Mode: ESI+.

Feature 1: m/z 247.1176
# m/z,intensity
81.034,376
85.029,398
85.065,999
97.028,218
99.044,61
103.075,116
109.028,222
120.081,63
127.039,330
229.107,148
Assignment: Ion formula C11H19O6+; adduct and structure open. Confidence 1.00. RT 9.1 min.

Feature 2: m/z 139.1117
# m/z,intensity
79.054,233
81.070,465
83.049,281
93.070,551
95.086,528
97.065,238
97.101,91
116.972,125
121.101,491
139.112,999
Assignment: Ion formula C9H15O+; adduct and structure open. Confidence 1.00. RT 9.2 min.

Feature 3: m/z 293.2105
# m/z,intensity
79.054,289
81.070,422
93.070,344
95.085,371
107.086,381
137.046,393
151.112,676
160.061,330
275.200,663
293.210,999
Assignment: Ion formula C18H29O3+; adduct and structure open. Confidence 1.00. RT 9.2 min.

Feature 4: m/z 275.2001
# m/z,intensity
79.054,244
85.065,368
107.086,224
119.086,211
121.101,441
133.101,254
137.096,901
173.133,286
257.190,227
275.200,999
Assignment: Ion formula C18H27O2+; adduct and structure open. Confidence 1.00. Possibly an in-source product of scan 3. RT 9.3 min.

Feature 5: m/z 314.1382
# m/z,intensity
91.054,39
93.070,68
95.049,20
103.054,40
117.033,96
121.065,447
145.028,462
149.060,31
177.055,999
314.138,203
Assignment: [M+H]+, C18H19NO4, COc1cc(C=CC(=O)NCCc2ccc(O)cc2)ccc1O, feruloyltyramine [level 2]. Belongs to Benzenoids > Phenols. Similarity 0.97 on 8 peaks. RT 9.3 min.

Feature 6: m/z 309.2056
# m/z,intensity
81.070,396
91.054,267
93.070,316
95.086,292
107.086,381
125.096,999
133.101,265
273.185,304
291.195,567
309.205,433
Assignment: Ion formula C18H29O4+; adduct and structure open. Confidence 1.00. RT 9.3 min.

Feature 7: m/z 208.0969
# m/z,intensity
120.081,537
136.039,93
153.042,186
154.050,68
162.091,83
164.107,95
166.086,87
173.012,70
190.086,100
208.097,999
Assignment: Ion formula C11H14NO3+; adduct and structure open. Confidence 1.00. RT 9.4 min.

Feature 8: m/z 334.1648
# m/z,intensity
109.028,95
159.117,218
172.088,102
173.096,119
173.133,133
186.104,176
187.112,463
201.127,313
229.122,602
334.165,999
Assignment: Ion formula C18H24NO5+; adduct and structure open. Class: Prenol lipids. Confidence 1.00. RT 9.4 min.

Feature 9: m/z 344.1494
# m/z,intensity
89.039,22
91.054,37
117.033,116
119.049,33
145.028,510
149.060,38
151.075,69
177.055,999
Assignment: C19H21NO5, seen as [M+H]+. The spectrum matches n-feruloyl-3-methoxytyramine, COc1cc(C=CC(O)=NCCc2ccc(O)c(OC)c2)ccc1O (MSI level 2). Class: Cinnamic acids and derivatives. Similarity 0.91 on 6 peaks. RT 9.4 min.

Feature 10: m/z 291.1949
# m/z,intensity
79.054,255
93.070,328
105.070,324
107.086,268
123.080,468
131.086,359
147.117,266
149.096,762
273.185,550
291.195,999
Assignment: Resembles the [M+H-H2O]+ spectrum of FA 18:4+1O (CCC=CCC1C(=O)C=CC1CCCCCCCC(=O)O, m/z 275.2006); the precursor differs by +O. That gives C18H27O3+. Most simply an extra oxygen (hydroxylated or oxidized form), position undetermined. The formula is firmer than the structure. RT 9.4 min.

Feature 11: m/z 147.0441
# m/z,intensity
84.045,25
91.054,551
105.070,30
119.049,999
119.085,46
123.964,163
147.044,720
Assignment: Ion formula C9H7O2+; adduct and structure open. Confidence 1.00. RT 9.5 min.

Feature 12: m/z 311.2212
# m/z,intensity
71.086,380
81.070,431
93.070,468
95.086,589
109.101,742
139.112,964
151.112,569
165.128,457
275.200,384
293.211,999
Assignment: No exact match. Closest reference: FA 18:3;O ([M+H]+ 295.2268), shifted by +15.9949 (+O). That gives C18H30O4 ([M+H]+). Treat the relationship as a lead only. RT 9.5 min.

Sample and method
Sample origin: Solanum lycopersicum
Instrument: Q Exactive
Material: Seed
Extract: methanol-water (1:1)
Method: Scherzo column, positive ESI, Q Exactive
Dataset: Tomato Endophyte Positive Mode
Tags: Tomato, Endophyte
